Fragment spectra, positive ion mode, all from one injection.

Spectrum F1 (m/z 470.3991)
57.071 [25] "C4H9+"
67.055 [11] "C5H7+"
81.070 [5] "C6H9+"
85.102 [6] "C6H13+"
91.055 [59] "C7H7+"
93.070 [6] "C7H9+"
95.086 [10] "C7H11+"
105.070 [6] "C8H9+"
117.070 [20] "C9H9+"
129.070 [29] "C10H9+"
141.070 [91] "C11H9+"
155.085 [14] "C12H11+"
188.143 [6] "C13H18N+"
197.132 [32] "C15H17+"
214.159 [100] "C15H20N+"
232.169 [49] "C15H22NO+"
452.389 [53] "C31H50NO+ (H2O lost)"
470.405 [21] "precursor"
ID: The ion is C31H52NO2+. Eluted at 9.1 min.

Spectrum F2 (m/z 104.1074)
58.066 [23] "C3H8N+ dimethyliminium"
60.081 [23] "C3H10N+ protonated trimethylamine"
60.958 [3]
61.040 [4]
71.880 [4]
77.004 [2]
86.061 [3]
86.097 [3] "C5H12N+ (H2O lost)"
87.918 [2]
104.107 [100] "precursor"
ID: [M]+ of C5H14NO: Choline, C[N+](C)(C)CCO. Class: Organonitrogen compounds. Eluted at 9.0 min.
Possible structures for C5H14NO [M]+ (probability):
  0.93 Choline, C[N+](C)(C)CCO
  0.07 none of these

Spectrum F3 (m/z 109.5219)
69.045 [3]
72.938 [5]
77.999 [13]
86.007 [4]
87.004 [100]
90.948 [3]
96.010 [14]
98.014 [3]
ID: No confident match or formula. Eluted at 7.2 min.

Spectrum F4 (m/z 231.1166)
84.960 [12]
91.054 [3]
103.055 [9] "C8H7+"
115.054 [10] "C9H7+"
129.070 [5] "C10H9+"
152.061 [3]
153.070 [24] "C12H9+ (C6H6 lost)"
161.958 [2]
166.950 [4]
175.955 [11]
184.961 [8]
198.971 [3]
202.077 [8] "C16H10+•"
203.085 [11] "C16H11+ (C2H4 lost)"
215.085 [46] "C17H11+ (CH4 lost)"
216.093 [71] "C17H12+•"
229.101 [9]
231.117 [100] "precursor"
ID: The ion is C18H15+. Eluted at 6.5 min.

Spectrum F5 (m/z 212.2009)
55.055 [32] "C4H7+"
57.071 [5] "C4H9+"
58.066 [14] "C3H8N+"
60.045 [27] "C2H6NO+"
69.070 [24] "C5H9+"
83.086 [41] "C6H11+"
84.109 [4]
86.097 [9] "C5H12N+"
91.055 [39] "C7H7+"
94.065 [39] "C6H8N+"
97.102 [29] "C7H13+"
100.112 [5] "C6H14N+"
111.117 [6] "C8H15+"
119.060 [60]
153.164 [5] "C11H21+ (C2H5NO lost)"
170.190 [63] "C11H24N+ (C2H2O lost)"
195.092 [6]
212.200 [100] "precursor"
ID: The ion is C13H26NO+. Eluted at 12.1 min.
Possible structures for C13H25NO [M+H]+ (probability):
  0.13 N-[(E)-undec-2-enyl]acetamide, CCCCCCCCC=CCNC(C)=O
  0.87 none of these

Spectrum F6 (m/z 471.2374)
55.055 [3]
57.071 [2]
83.050 [23] "C5H7O+"
107.049 [71] "C7H7O+"
121.065 [3]
147.080 [23] "C10H11O+"
149.060 [11] "C9H9O2+"
159.080 [5] "C11H11O+"
163.112 [100] "C11H15O+"
309.132 [3]
471.238 [65] "precursor"
ID: The ion is C27H35O7+. Eluted at 9.5 min.

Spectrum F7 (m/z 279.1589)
57.071 [3]
65.039 [2]
91.055 [100] "C7H7+"
149.023 [23] "C8H5O3+"
ID: Likely formula C16H22O4 ([M+H]+, ion C16H23O4+). Class: Benzene and substituted derivatives. Eluted at 6.9 min.

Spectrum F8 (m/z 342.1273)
57.071 [2] "C4H9+"
58.066 [14] "C3H8N+"
76.076 [12] "C3H10NO+"
240.111 [1]
324.326 [2]
327.103 [6] "C17H17N3O2S+•"
340.115 [1]
342.127 [100] "precursor"
ID: C18H20N3O2S+ fits the precursor and fragments; [M+H]+ of C18H19N3O2S. Structure not assigned. Eluted at 8.3 min.

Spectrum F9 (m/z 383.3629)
55.055 [15] "C4H7+"
57.071 [9] "C4H9+"
67.055 [4] "C5H7+"
71.086 [6] "C5H11+"
81.070 [2]
83.086 [31] "C6H11+"
85.101 [2]
95.086 [4]
100.112 [55] "C6H14N+"
117.139 [9] "C6H17N2+"
128.107 [15] "C7H14NO+"
145.133 [100] "C7H17N2O+"
355.367 [38] "C22H47N2O+ (CO lost)"
383.363 [60] "precursor"
ID: Likely formula C23H46N2O2 ([M+H]+, ion C23H47N2O2+). Eluted at 7.7 min.

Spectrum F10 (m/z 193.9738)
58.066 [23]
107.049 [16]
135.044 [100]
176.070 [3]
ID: Not annotated. Eluted at 8.2 min.

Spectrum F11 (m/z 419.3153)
57.071 [49] "C4H9+"
63.011 [3]
67.920 [3]
71.086 [92] "C5H11+"
85.102 [51] "C6H13+"
121.028 [5] "C7H5O2+"
127.148 [4] "C9H19+"
149.023 [100] "C8H5O3+"
167.033 [5] "C8H7O4+"
251.046 [6]
400.124 [3]
402.140 [4]
404.126 [5]
ID: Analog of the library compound (CC(CC(=O)OCC=CCO)C1CCC2C3CCC4CC(O)CCC4(C)C3CCC12C); mass difference -14.0157, -CH2. That gives C26H42O4 ([M+H]+). Suggests one CH2 fewer (demethylated form or lower homolog). Treat the relationship as a lead only. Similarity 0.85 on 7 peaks. Eluted at 9.5 min.

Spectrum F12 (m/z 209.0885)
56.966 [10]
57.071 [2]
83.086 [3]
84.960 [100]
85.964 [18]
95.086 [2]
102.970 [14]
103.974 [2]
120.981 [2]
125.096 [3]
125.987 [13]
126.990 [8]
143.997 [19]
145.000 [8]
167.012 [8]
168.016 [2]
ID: No annotation. Eluted at 6.9 min.

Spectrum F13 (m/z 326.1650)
91.055 [6] "C7H7+"
118.065 [1]
132.068 [4]
234.102 [42] "C15H12N3+ (C7H8 lost)"
235.110 [31] "C15H13N3+•"
326.164 [100] "precursor"
ID: Tentative composition C22H20N3+. Eluted at 6.7 min.

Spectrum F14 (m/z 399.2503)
55.055 [24] "C4H7+"
57.071 [70] "C4H9+ (*CCCC)"
59.050 [7] "C3H7O+"
83.086 [18] "C6H11+"
98.984 [20] "H4O4P+"
101.096 [22] "C6H13O+ (*CCOCCCC)"
125.000 [4]
143.010 [10] "C2H8O5P+"
199.073 [100] "C6H16O5P+"
299.161 [52] "C12H28O6P+ (*OP(=O)(OCCOCCCC)OCCOCCCC)"
399.250 [10] "precursor"
ID: [M+H]+ of C18H39O7P: Tri(butoxyethyl)phosphate, CCCCOCCOP(=O)(OCCOCCCC)OCCOCCCC. Class: Organic phosphoric acids and derivatives. Eluted at 6.7 min.
Possible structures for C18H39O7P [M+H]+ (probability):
  0.97 Tri(butoxyethyl)phosphate, CCCCOCCOP(=O)(OCCOCCCC)OCCOCCCC
  0.03 none of these

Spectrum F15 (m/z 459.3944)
78.025 [2]
83.109 [2]
100.112 [31] "C6H14N+"
105.034 [100] "C7H5O+"
204.138 [17] "C13H18NO+"
221.165 [41] "C13H21N2O+"
236.988 [2]
311.150 [2]
338.343 [3]
459.395 [52] "precursor"
ID: Likely formula C29H50N2O2 ([M+H]+, ion C29H51N2O2+). Class: Benzene and substituted derivatives. Eluted at 8.4 min.
Possible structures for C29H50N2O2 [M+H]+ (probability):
  0.17 CCCCCCCCCCCCCCCC(=O)NCCCCCCNC(=O)c1ccccc1 (in silico)
  0.83 none of these

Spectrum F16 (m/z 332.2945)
57.071 [3]
91.055 [4]
94.065 [100] "C6H8N+"
95.050 [2]
317.119 [4]
332.294 [72] "precursor"
ID: Likely formula C22H37NO ([M+H]+, ion C22H38NO+). Class: Benzene and substituted derivatives. Eluted at 8.8 min.
Possible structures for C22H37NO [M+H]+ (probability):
  0.48 N-phenylhexadecanamide, CCCCCCCCCCCCCCCC(=O)Nc1ccccc1
  0.52 none of these

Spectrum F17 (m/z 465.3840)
55.055 [11] "C4H7+"
57.071 [6] "C4H9+"
59.050 [1]
69.071 [2]
71.086 [4] "C5H11+"
71.896 [1]
81.070 [1]
83.086 [6] "C6H11+"
88.076 [1]
95.086 [2]
100.112 [24] "C6H14N+"
156.081 [51] "C11H10N+"
228.232 [2]
310.311 [2]
335.124 [6]
385.287 [1]
465.383 [100] "precursor"
ID: Likely formula C31H49N2O ([M]+, ion C31H49N2O+). Class: Pyridines and derivatives. Eluted at 6.8 min.

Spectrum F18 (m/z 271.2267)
55.055 [23] "C4H7+"
57.071 [71] "C4H9+"
67.055 [52] "C5H7+"
69.071 [71] "C5H9+"
71.086 [26] "C5H11+"
81.071 [60] "C6H9+"
83.086 [46] "C6H11+"
84.960 [30]
85.065 [21] "C5H9O+"
85.101 [15] "C6H13+"
95.086 [96] "C7H11+"
97.101 [29] "C7H13+"
109.101 [54] "C8H13+"
148.087 [16]
226.078 [17]
227.086 [57]
235.206 [15] "C16H27O+ (2 H2O lost)"
271.226 [100] "precursor"
ID: The ion is C16H31O3+. Eluted at 6.5 min.

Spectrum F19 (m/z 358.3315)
52.042 [2]
57.071 [5] "C4H9+"
70.066 [5] "C4H8N+"
73.044 [2]
87.045 [74] "C4H7O2+"
88.076 [11] "C4H10NO+"
102.092 [10] "C5H12NO+"
212.247 [2]
298.310 [28] "C19H40NO+ (C2H4O2 lost)"
358.331 [100] "precursor"
ID: Tentative composition C21H44NO3+. Eluted at 6.5 min.
Possible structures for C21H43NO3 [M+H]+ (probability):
  0.10 CCCCCCCCCCCCCCCN(CCO)CCOC(C)=O (in silico)
  0.90 none of these

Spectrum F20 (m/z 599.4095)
55.055 [12] "C4H7+"
83.086 [12] "C6H11+"
123.117 [15] "C9H15+"
133.065 [25] "C9H9O+"
147.080 [23] "C10H11O+"
159.081 [14] "C11H11O+"
175.112 [32] "C12H15O+"
187.075 [21] "C12H11O2+"
189.127 [52] "C13H17O+"
201.128 [23] "C14H17O+"
213.128 [18] "C15H17O+"
229.123 [34] "C15H17O2+"
229.159 [18] "C16H21O+"
255.174 [12] "C18H23O+"
283.206 [14] "C20H27O+"
285.221 [21] "C20H29O+"
299.201 [14] "C20H27O2+"
599.408 [100] "precursor"
ID: The ion is C40H55O4+. Class: Prenol lipids. Eluted at 8.5 min.

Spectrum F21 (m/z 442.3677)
56.050 [5] "C3H6N+"
57.071 [4]
81.070 [6] "C6H9+"
91.055 [17] "C7H7+"
117.070 [20] "C9H9+"
129.070 [3]
141.070 [20] "C11H9+"
143.085 [8] "C11H11+"
145.065 [3]
154.077 [3]
169.101 [19] "C13H13+"
186.128 [100] "C13H16N+"
187.112 [18] "C13H15O+"
204.138 [35] "C13H18NO+"
256.263 [4] "C16H34NO+"
442.369 [25] "precursor"
ID: Tentative composition C29H48NO2+. Eluted at 9.0 min.

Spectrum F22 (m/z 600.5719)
57.071 [4]
71.086 [3]
91.055 [4] "C7H7+"
93.070 [8] "C7H9+"
95.049 [3]
103.054 [6] "C8H7+"
121.065 [100] "C8H9O+"
138.091 [17] "C8H12NO+"
600.570 [30] "precursor"
ID: The ion is C40H74NO2+. Eluted at 11.6 min.

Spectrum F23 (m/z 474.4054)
55.055 [15] "C4H7+"
57.071 [14] "C4H9+"
67.055 [2]
71.086 [13] "C5H11+"
81.070 [4]
83.086 [15] "C6H11+"
85.102 [2]
94.065 [24] "C6H8N+"
95.086 [6] "C7H11+"
98.097 [3]
100.112 [18] "C6H14N+"
126.091 [9] "C7H12NO+"
143.118 [89] "C7H15N2O+"
355.367 [14]
381.347 [100] "C23H45N2O2+ (C6H7N lost)"
474.406 [7] "precursor"
ID: Likely formula C29H51N3O2 ([M+H]+, ion C29H52N3O2+). Class: Benzene and substituted derivatives. Eluted at 8.4 min.
Possible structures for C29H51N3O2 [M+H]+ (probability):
  0.16 CCCCCCCCCCCCCCCC(=O)NCCCCCCNC(=O)Nc1ccccc1 (in silico)
  0.84 none of these

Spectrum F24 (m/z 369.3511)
67.055 [19] "C5H7+"
69.071 [16] "C5H9+"
71.090 [13]
79.055 [9] "C6H7+"
81.070 [49] "C6H9+"
83.086 [18] "C6H11+"
93.070 [27] "C7H9+"
95.086 [41] "C7H11+"
105.070 [19] "C8H9+"
107.086 [16] "C8H11+"
109.101 [38] "C8H13+"
119.086 [21] "C9H11+"
133.101 [23] "C10H13+"
135.116 [37] "C10H15+"
147.116 [41] "C11H15+"
161.132 [30] "C12H17+"
175.148 [17] "C13H19+"
369.351 [100] "precursor"
ID: The ion is C27H45+. Class: Steroids and steroid derivatives. Eluted at 10.4 min.
Possible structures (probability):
  0.18 Cholestan-3-One, CC(C)CCCC(C)C1CCC2C3CCC4CC(=O)CCC4(C)C3CCC12C as [M+H-H2O]+
  0.07 5-beta-cholestan-3-beta,6-beta-diol, CC(C)CCCC(C)C1CCC2C3CC(O)C4CC(O)CCC4(C)C3CCC12C as [M+H-2H2O]+
  0.06 5beta-cholestane-3alpha,7alpha-diol, CC(C)CCCC(C)C1CCC2C3C(O)CC4CC(O)CCC4(C)C3CCC12C as [M+H-2H2O]+
  0.06 5alpha-Hydroxycholesterol, CC(C)CCCC(C)C1CCC2C3CCC4(O)CC(O)CCC4(C)C3CCC12C as [M+H-2H2O]+
  0.05 CC(C)CCCC(C)C1CCC2C3CCC4CC(O)CC(O)C4(C)C3CCC12C as [M+H-2H2O]+
  0.58 none of these

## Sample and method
Mass spectrometer: Q Exactive Plus
Preparation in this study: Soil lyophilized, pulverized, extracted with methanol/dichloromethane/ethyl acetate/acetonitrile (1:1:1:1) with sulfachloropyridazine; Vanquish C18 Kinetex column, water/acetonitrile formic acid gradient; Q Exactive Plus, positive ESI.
Sample: material: backyard soil; setting: city: Oklahoma City; method: C18 reverse phase, positive mode, Q Exactive Plus; extract: methanol/dichloromethane/ethyl acetate/acetonitrile 1:1:1:1; state: OK
Study: Universtiy of Oklahoma USA soils 2019
